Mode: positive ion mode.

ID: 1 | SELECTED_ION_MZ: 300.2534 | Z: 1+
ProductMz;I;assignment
79.0545;0.02;
81.0701;0.13;C6H9+
83.0493;0.03;
83.0857;0.05;C6H11+
86.0601;0.03;
93.0700;0.07;C7H9+
95.0856;0.10;C7H11+
97.0650;0.06;C6H9O+
97.1012;0.12;C7H13+
100.0758;0.04;C5H10NO+
109.1013;0.59;C8H13+
111.1169;0.12;C8H15+
119.0856;0.06;C9H11+
121.1013;0.16;C9H13+
123.1169;0.02;
127.1118;0.96;C8H15O+
129.1275;0.03;
137.0964;0.04;C9H13O+
139.1118;0.49;C9H15O+
145.1222;0.04;C8H17O2+
155.1068;0.27;C9H15O2+
156.1385;1.00;C9H18NO+
157.1226;0.04;
172.1334;0.48;C9H18NO2+
173.1174;0.47;C9H17O3+
174.1491;0.13;C9H20NO2+
183.1746;0.03;
228.1960;0.02;
254.1987;0.05;
255.1780;0.40;
265.2163;0.04;C17H29O2+ (H2O + NH3 lost)
283.2271;0.23;C17H31O3+ (NH3 lost)
//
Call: Composition C17H34NO3+; not identified further. (p = 0.99). Eluted at 10.1 min.

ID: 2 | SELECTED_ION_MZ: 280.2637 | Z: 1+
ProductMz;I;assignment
79.0546;0.11;C6H7+
81.0701;0.91;C6H9+
83.0857;0.46;C6H11+
86.0602;0.08;C4H8NO+
91.0543;0.15;C7H7+
93.0700;0.21;C7H9+
95.0856;1.00;C7H11+
97.0650;0.13;C6H9O+
97.1013;0.36;C7H13+
100.0758;0.19;C5H10NO+
105.0700;0.17;C8H9+
107.0857;0.23;C8H11+
109.1013;0.63;C8H13+
111.0806;0.13;C7H11O+
111.1169;0.11;C8H15+
114.0915;0.19;C6H12NO+
119.0857;0.24;C9H11+
121.1013;0.27;C9H13+
123.1169;0.33;C9H15+
128.1071;0.10;C7H14NO+
133.1013;0.36;C10H13+
135.1169;0.21;C10H15+
137.0963;0.10;C9H13O+
137.1325;0.13;C10H17+
147.1170;0.27;C11H15+
149.1327;0.17;C11H17+
151.1483;0.08;C11H19+
161.1327;0.21;
163.1483;0.13;C12H19+
165.1642;0.10;C12H21+
175.1485;0.14;
179.1796;0.13;C13H23+
230.1989;0.08;
245.2267;0.61;C18H29+ (H2O + NH3 lost)
263.2373;0.55;C18H31O+ (NH3 lost)
280.2634;0.41;C18H34NO+ precursor
//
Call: Composition C18H34NO+; not identified further. (p = 0.99). Eluted at 10.2 min.

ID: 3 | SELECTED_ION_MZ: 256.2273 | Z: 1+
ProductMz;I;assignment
79.0545;0.08;C6H7+
81.0701;0.66;C6H9+
83.0857;0.47;C6H11+
85.0649;0.06;C5H9O+
91.0543;0.06;C7H7+
93.0700;0.14;C7H9+
95.0856;1.00;C7H11+
97.0649;0.06;C6H9O+
97.1013;0.65;C7H13+
99.0805;0.06;C6H11O+
105.0700;0.07;C8H9+
107.0856;0.15;C8H11+
109.1013;0.50;C8H13+
111.0806;0.06;C7H11O+
111.1169;0.28;C8H15+
119.0856;0.13;C9H11+
121.1013;0.39;C9H13+
123.0805;0.05;C8H11O+
123.1169;0.28;C9H15+
125.0962;0.10;C8H13O+
125.1326;0.05;C9H17+
133.1013;0.23;C10H13+
135.1169;0.16;C10H15+
137.0962;0.09;C9H13O+
137.1326;0.16;C10H17+
139.1119;0.19;C9H15O+
147.1169;0.24;
151.1119;0.13;
161.1327;0.12;C12H17+ (C3H13NO2 lost)
165.1275;0.13;
179.1795;0.08;C13H23+ (C2H7NO2 lost)
203.1796;0.56;C15H23+ (2 H2O + NH3 lost)
221.1903;0.38;C15H25O+ (H2O + NH3 lost)
238.2167;0.05;C15H28NO+ (H2O lost)
239.2006;0.12;C15H27O2+ (NH3 lost)
256.2274;0.24;C15H30NO2+ precursor
//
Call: Composition C15H30NO2+; not identified further. (p = 0.99). Eluted at 10.2 min.

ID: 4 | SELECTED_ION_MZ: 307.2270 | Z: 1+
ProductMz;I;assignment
81.0701;0.51;C6H9+
85.0650;0.98;C5H9O+
93.0700;0.25;C7H9+
95.0856;0.55;C7H11+
105.0699;0.22;C8H9+
107.0856;0.45;C8H11+
109.1013;0.75;C8H13+
111.1169;0.13;C8H15+
113.0598;0.30;C6H9O2+
119.0856;0.26;C9H11+
121.1013;0.45;C9H13+
123.1169;0.14;C9H15+
125.0599;0.15;C7H9O2+
131.0857;0.25;C10H11+
133.1013;0.29;C10H13+
135.1170;0.56;C10H15+
137.1326;0.33;C10H17+
145.1014;0.41;C11H13+
147.1170;0.26;C11H15+
153.0548;0.43;C8H9O3+
159.1170;0.32;C12H15+
161.1326;0.22;C12H17+
163.1119;0.13;C11H15O+
173.1328;0.25;C13H17+
177.1640;1.00;C13H21+
187.1482;0.24;C14H19+
203.1798;0.21;C15H23+
213.1638;0.13;C16H21+ (C3H10O3 lost)
229.1955;0.32;C17H25+ (C2H6O3 lost)
231.1746;0.27;C16H23O+ (C3H8O2 lost)
243.2110;0.56;C18H27+ (CH2O2 + H2O lost)
253.1953;0.20;C19H25+ (3 H2O lost)
261.2215;0.24;C18H29O+ (CH2O2 lost)
271.2059;0.88;C19H27O+ (2 H2O lost)
279.2316;0.14;C18H31O2+ (CO lost)
289.2165;0.85;C19H29O2+ (H2O lost)
//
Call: Composition C19H31O3+; not identified further. (p = 1.00). Eluted at 10.2 min.

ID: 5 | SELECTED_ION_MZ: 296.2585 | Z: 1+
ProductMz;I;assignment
79.0544;0.06;C6H7+
81.0701;0.39;C6H9+
83.0857;0.08;C6H11+
91.0542;0.05;C7H7+
93.0699;0.13;C7H9+
95.0856;0.42;C7H11+
97.0649;0.05;C6H9O+
97.1013;0.06;C7H13+
107.0856;0.11;C8H11+
109.1013;0.51;C8H13+
119.0856;0.17;C9H11+
121.1012;0.12;C9H13+
123.1169;0.17;C9H15+
125.0962;0.03;
127.1118;0.95;C8H15O+
131.0856;0.04;
133.1012;0.07;C10H13+
135.1168;0.40;C10H15+
137.0962;0.09;C9H13O+
137.1326;0.06;C10H17+
145.1222;0.03;
147.1170;0.04;
149.1327;0.07;C11H17+
153.1275;0.18;C10H17O+
155.1430;0.06;C10H19O+
163.1484;0.03;
169.1224;0.55;C10H17O2+
170.1540;0.07;C10H20NO+
173.1326;0.05;
181.1587;0.05;C12H21O+
195.1746;0.04;C13H23O+
233.2265;0.06;C17H29+ (CH5NO2 lost)
243.2110;0.08;C18H27+ (2 H2O + NH3 lost)
261.2215;0.20;C18H29O+ (H2O + NH3 lost)
279.2321;1.00;C18H31O2+ (NH3 lost)
296.2598;0.19;C18H34NO2+ precursor
//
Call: Composition C18H34NO2+; not identified further. (p = 0.98). Eluted at 10.3 min.

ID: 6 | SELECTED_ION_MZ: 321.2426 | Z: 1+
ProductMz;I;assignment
81.0701;0.09;C6H9+
93.0699;0.16;C7H9+
95.0856;0.11;C7H11+
105.0699;0.04;C8H9+
107.0856;0.30;C8H11+
109.1013;0.38;C8H13+
119.0856;0.05;C9H11+
121.1012;0.20;C9H13+
123.1169;0.34;C9H15+
125.0598;0.04;C7H9O2+
127.1117;0.03;
131.0855;0.03;
133.1013;0.05;C10H13+
135.1168;0.15;C10H15+
137.1326;0.03;
145.1013;0.05;C11H13+
147.1169;0.12;C11H15+
149.1326;1.00;C11H17+
159.1170;0.06;C12H15+
161.1326;0.05;C12H17+
173.1326;0.04;C13H17+
175.1482;0.03;
181.1224;0.06;C11H17O2+
187.1482;0.05;C14H19+
201.1639;0.07;C15H21+
217.1953;0.04;
243.2107;0.03;
245.1901;0.03;
247.1696;0.04;C16H23O2+ (C4H10O lost)
257.2266;0.13;C19H29+ (CH2O2 + H2O lost)
259.2419;0.03;
267.2107;0.04;C20H27+ (3 H2O lost)
275.2372;0.07;C19H31O+ (CH2O2 lost)
285.2214;0.24;C20H29O+ (2 H2O lost)
303.2320;0.82;C20H31O2+ (H2O lost)
321.2427;0.12;C20H33O3+ precursor
//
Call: Composition C20H33O3+; not identified further. Class: Prenol lipids. (p = 1.00). Eluted at 10.3 min.

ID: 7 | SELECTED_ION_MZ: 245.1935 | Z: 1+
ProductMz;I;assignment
77.0058;0.09;C2H5OS+
81.0701;0.04;C6H9+
83.0857;0.13;C6H11+
85.1013;0.02;C6H13+
87.0264;0.06;C4H7S+
91.0212;0.02;C3H7OS+
95.0856;0.05;C7H11+
97.1012;0.11;C7H13+
101.0420;0.03;C5H9S+
105.0369;0.02;C4H9OS+
109.1013;0.03;C8H13+
111.1169;0.04;C8H15+
115.0576;0.03;C6H11S+
119.0526;0.02;C5H11OS+
123.1169;0.01;C9H15+
125.1326;0.01;C9H17+
129.0732;0.02;C7H13S+
133.0682;0.02;C6H13OS+
143.0890;0.02;C8H15S+
147.0838;0.02;C7H15OS+ (C7H14 lost)
157.1043;0.01;C9H17S+ (C5H12O lost)
161.0995;0.02;C8H17OS+ (C6H12 lost)
171.1200;0.01;C10H19S+ (C4H10O lost)
175.1153;0.01;C9H19OS+ (C5H10 lost)
189.1305;0.01;C10H21OS+ (C4H8 lost)
227.1827;0.01;C14H27S+ (H2O lost)
245.1935;1.00;C14H29OS+ precursor
//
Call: Ion C14H29OS+, likely [M+H]+ of C14H28OS; structure open. (p = 0.90). Eluted at 10.4 min.

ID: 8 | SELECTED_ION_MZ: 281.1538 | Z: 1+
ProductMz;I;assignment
77.0058;0.09;
79.0544;0.04;C6H7+
81.0701;0.21;C6H9+
91.0542;0.04;C7H7+
93.0699;0.11;C7H9+
95.0856;0.32;C7H11+
105.0699;0.07;C8H9+
107.0856;0.17;C8H11+
109.1012;0.29;C8H13+
119.0856;0.11;C9H11+
121.1012;0.26;C9H13+
123.1168;0.19;C9H15+
133.1012;0.13;C10H13+
135.1168;0.35;C10H15+
137.1326;0.07;
147.1169;0.16;C11H15+
149.1326;0.26;C11H17+
161.1326;0.18;C12H17+
163.1482;0.09;
175.0755;1.00;C11H11O2+
175.1482;0.22;
177.1637;0.06;
189.1639;0.09;
191.1794;0.07;
203.1795;0.04;
205.1952;0.08;
229.1950;0.07;
231.2109;0.71;
235.1118;0.05;C17H15O+ (C2H6O lost)
263.1433;0.86;C19H19O+ (H2O lost)
281.1571;0.38;C19H21O2+ precursor
//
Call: Composition C19H21O2+; not identified further. (p = 0.99). Eluted at 10.4 min.

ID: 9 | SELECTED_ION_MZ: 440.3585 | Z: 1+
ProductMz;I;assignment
83.0857;0.02;
85.1013;0.15;C6H13+
87.0442;0.03;
89.0598;1.00;C4H9O2+
107.0704;0.02;
133.0860;0.62;C6H13O3+
177.1122;0.18;C8H17O4+
195.1227;0.04;C8H19O5+
239.1489;0.04;
283.1753;0.39;C12H27O7+
423.3320;0.12;C22H47O7+ (NH3 lost)
//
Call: Ion C22H50NO7+, likely [M+NH4]+ of C22H46O7; structure open. Class: Organooxygen compounds. (p = 0.99). Eluted at 10.4 min.
Ranked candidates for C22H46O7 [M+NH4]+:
  CCCCCCCCCCOCCOCCOCCOCCOCCOCCO: 45%
  CC(C)CCCCCCCOCCOCCOCCOCCOCCOCCO: 6%
  not listed: 49%

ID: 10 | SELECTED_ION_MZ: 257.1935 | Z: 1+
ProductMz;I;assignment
77.0058;0.07;C2H5OS+
79.0545;0.01;C6H7+
81.0701;0.10;C6H9+
83.0857;0.06;C6H11+
85.1013;0.01;C6H13+
87.0265;0.02;C4H7S+
91.0212;0.02;C3H7OS+
93.0699;0.01;C7H9+
95.0856;0.13;C7H11+
97.1012;0.07;C7H13+
101.0422;0.01;C5H9S+
105.0371;0.01;C4H9OS+
107.0856;0.01;C8H11+
109.1013;0.10;C8H13+
111.1169;0.05;C8H15+
115.0577;0.01;C6H11S+
117.0369;0.01;C5H9OS+
119.0527;0.02;C5H11OS+
121.1014;0.01;C9H13+
123.1169;0.07;C9H15+
125.1325;0.02;C9H17+
129.0733;0.01;C7H13S+
133.0682;0.02;C6H13OS+
135.1169;0.02;C10H15+
137.1326;0.03;C10H17+
143.0889;0.01;C8H15S+
147.0840;0.03;C7H15OS+
149.1326;0.01;C11H17+
151.1483;0.02;C11H19+
161.0997;0.03;C8H17OS+ (C7H12 lost)
201.1295;0.01;
205.1950;0.01;C15H25+ (H4OS lost)
207.2109;0.04;C15H27+ (H2OS lost)
239.1820;0.01;C15H27S+ (H2O lost)
257.1935;1.00;C15H29OS+ precursor
//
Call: Composition C15H29OS+; not identified further. (p = 0.95). Eluted at 10.4 min.

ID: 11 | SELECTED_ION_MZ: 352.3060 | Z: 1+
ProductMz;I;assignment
85.1013;0.20;C6H13+
89.0598;1.00;
107.0703;0.07;C4H11O3+
133.0860;0.50;
151.0966;0.08;C6H15O4+
177.1123;0.10;
195.1228;0.77;C8H19O5+
229.2163;0.02;
307.2098;0.07;
335.2794;0.27;C18H39O5+ (NH3 lost)
//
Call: Ion C18H42NO5+, likely [M+NH4]+ of C18H38O5; structure open. Class: Organooxygen compounds. (p = 0.99). Eluted at 10.4 min.
Ranked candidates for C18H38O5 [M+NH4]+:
  2-[2-[2-(2-decoxyethoxy)ethoxy]ethoxy]ethanol, CCCCCCCCCCOCCOCCOCCOCCO: 37%
  2-[2-[2-[2-(8-methylnonoxy)ethoxy]ethoxy]ethoxy]ethanol, CC(C)CCCCCCCOCCOCCOCCOCCO: 5%
  not listed: 58%

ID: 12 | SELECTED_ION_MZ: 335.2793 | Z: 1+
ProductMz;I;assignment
81.0701;0.02;
83.0857;0.04;
85.1013;0.21;C6H13+
89.0598;1.00;
95.0855;0.02;
107.0703;0.06;C4H11O3+
133.0860;0.38;
151.0967;0.06;C6H15O4+
177.1124;0.06;
195.1228;0.28;C8H19O5+
294.1962;0.02;
//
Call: Composition C18H39O5+; not identified further. (p = 1.00) Possibly an in-source product of scan 11. Eluted at 10.4 min.

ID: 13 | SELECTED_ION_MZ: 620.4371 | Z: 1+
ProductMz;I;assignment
87.0442;0.20;C4H7O2+
89.0599;1.00;C4H9O2+
93.0699;0.04;C7H9+
107.0855;0.03;
119.0856;0.03;C9H11+
121.0649;0.27;C8H9O+
127.0755;0.03;
131.0704;0.07;C6H11O3+
133.0860;0.79;C6H13O3+
135.0806;0.04;C9H11O+
135.1170;0.03;
147.0805;0.14;C10H11O+
149.0962;0.05;C10H13O+
163.1117;0.03;C11H15O+
165.0912;0.18;C10H13O2+
167.1072;0.05;
175.0968;0.04;C8H15O4+
177.1126;0.20;C8H17O4+
177.1276;0.03;
191.1066;0.05;C12H15O2+
193.1223;0.03;C12H17O2+
209.1176;0.06;C12H17O3+
211.1330;0.03;C12H19O3+
221.1384;0.04;C10H21O5+
233.1901;0.32;C16H25O+
235.1326;0.03;
259.2067;0.04;C18H27O+
275.2367;0.03;
277.2165;0.47;C18H29O2+
279.1597;0.03;
303.2321;0.03;
321.2428;0.10;C20H33O3+
427.2118;0.03;
491.2868;0.10;C24H43O10+
603.4109;0.21;C32H59O10+ (NH3 lost)
620.4407;0.12;C32H62NO10+ precursor
//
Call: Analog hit: Nonoxynol-9 | CCCCCCCCCc1ccc(OCCOCCOCCOCCOCCOCCOCCOCCOCCO)cc1 | [M+NH4]+ | delta -14.0157 | -CH2. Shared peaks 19, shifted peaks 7. Formula C32H58O10, [M+NH4]+. Most simply one CH2 fewer (demethylated form or lower homolog), position undetermined. Treat the relationship as a lead only. Eluted at 10.5 min.

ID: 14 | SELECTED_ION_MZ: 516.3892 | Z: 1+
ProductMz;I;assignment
81.0704;0.02;
87.0442;0.04;C4H7O2+
89.0599;0.33;
93.0700;0.06;C7H9+
95.0859;0.03;C7H11+
99.0444;0.02;
105.0700;0.02;
107.0858;0.03;C8H11+
109.1015;0.03;C8H13+
119.0859;0.02;
121.0649;0.18;C8H9O+
133.0860;0.31;
135.0809;0.02;
135.1170;0.03;C10H15+
147.0806;0.03;C10H11O+
149.0963;0.03;C10H13O+
151.1120;0.03;C10H15O+
154.1231;0.03;C9H16NO+
156.1021;0.02;C8H14NO2+
165.0911;0.19;C10H13O2+
167.1073;0.03;C10H15O2+
177.1121;0.10;
191.1075;0.02;
209.1178;0.08;C12H17O3+
233.1902;0.08;C16H25O+
236.1372;0.14;
237.1403;0.08;
271.1544;0.03;C14H23O5+
277.2166;0.20;C18H29O2+
300.1809;0.03;C15H26NO5+
315.1820;0.02;
321.2437;0.04;
359.2068;0.58;C18H31O7+
456.3647;0.02;
471.3323;0.38;C26H47O7+ (C2H7N lost)
516.3911;1.00;C28H54NO7+ precursor
//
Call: Ion C28H54NO7+, likely [M+NH4]+ of C28H50O7; structure open. (p = 0.90). Eluted at 10.5 min.

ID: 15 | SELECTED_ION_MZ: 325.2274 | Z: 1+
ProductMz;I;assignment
120.0445;0.13;C7H6NO+
176.1071;0.89;C11H14NO+
269.1650;0.22;C17H21N2O+ (C4H8 lost)
325.2277;1.00;C21H29N2O+ precursor
//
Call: Composition C21H29N2O+; not identified further. (p = 0.99). Eluted at 10.5 min.

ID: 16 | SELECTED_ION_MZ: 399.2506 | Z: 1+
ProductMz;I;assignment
83.0857;0.24;C6H11+
98.9842;0.17;H4O4P+
101.0962;0.26;C6H13O+ (*CCOCCCC)
125.0000;0.06;C2H6O4P+
143.0105;0.17;C2H8O5P+
199.0731;1.00;C6H16O5P+
225.0889;0.02;C8H18O5P+
243.0992;0.03;C8H20O6P+
299.1620;0.39;C12H28O6P+ (*OP(=O)(OCCOCCCC)OCCOCCCC)
399.2505;0.08;C18H40O7P+ precursor
//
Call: Neutral formula C18H39O7P ([M+H]+); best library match Tri(butoxyethyl)phosphate, SMILES CCCCOCCOP(=O)(OCCOCCCC)OCCOCCCC. Eluted at 10.5 min.

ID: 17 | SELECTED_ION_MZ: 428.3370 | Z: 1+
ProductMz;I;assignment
89.0598;0.28;
93.0699;0.04;C7H9+
109.1012;0.02;
121.0648;0.34;C8H9O+
122.0682;0.04;
133.0860;0.17;
147.0803;0.03;
165.0912;0.26;C10H13O2+
166.0943;0.03;
177.1127;0.05;
209.1173;0.07;C12H17O3+
233.1900;0.05;C16H25O+
234.1942;0.02;
271.1542;1.00;C14H23O5+
277.2156;0.03;
278.2201;0.02;
315.1802;0.03;
316.1843;0.05;
383.2793;0.20;C22H39O5+ (C2H7N lost)
428.3374;0.71;C24H46NO5+ precursor
//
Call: Ion C24H46NO5+, likely [M+NH4]+ of C24H42O5; structure open. (p = 0.97). Eluted at 10.5 min.
Ranked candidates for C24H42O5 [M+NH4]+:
  CCOCCOCCOCCOCCOc1ccc(C(C)(C)CC(C)(C)C)cc1: 30%
  not listed: 70%

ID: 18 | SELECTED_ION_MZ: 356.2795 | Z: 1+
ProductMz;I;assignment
89.0598;0.25;
93.0699;0.07;C7H9+
95.0492;0.03;
121.0648;0.65;C8H9O+
133.0860;0.16;
139.0754;0.07;C8H11O2+
147.0805;0.04;
165.0911;0.49;C10H13O2+
183.1016;0.02;
209.1173;0.04;
227.1279;1.00;C12H19O4+
233.1901;0.02;
320.2563;0.03;
//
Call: Composition C20H38NO4+; not identified further. (p = 1.00). Eluted at 10.5 min.

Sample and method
Source given for the study: environmental samples
MS platform: Q Exactive
Study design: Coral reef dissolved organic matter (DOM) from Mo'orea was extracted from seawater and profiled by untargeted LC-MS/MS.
Setting: coral reef, Mo'orea
Method: Q Exactive LC-MS/MS, PPL extract
Material: seawater DOM (PPL extract)
Title: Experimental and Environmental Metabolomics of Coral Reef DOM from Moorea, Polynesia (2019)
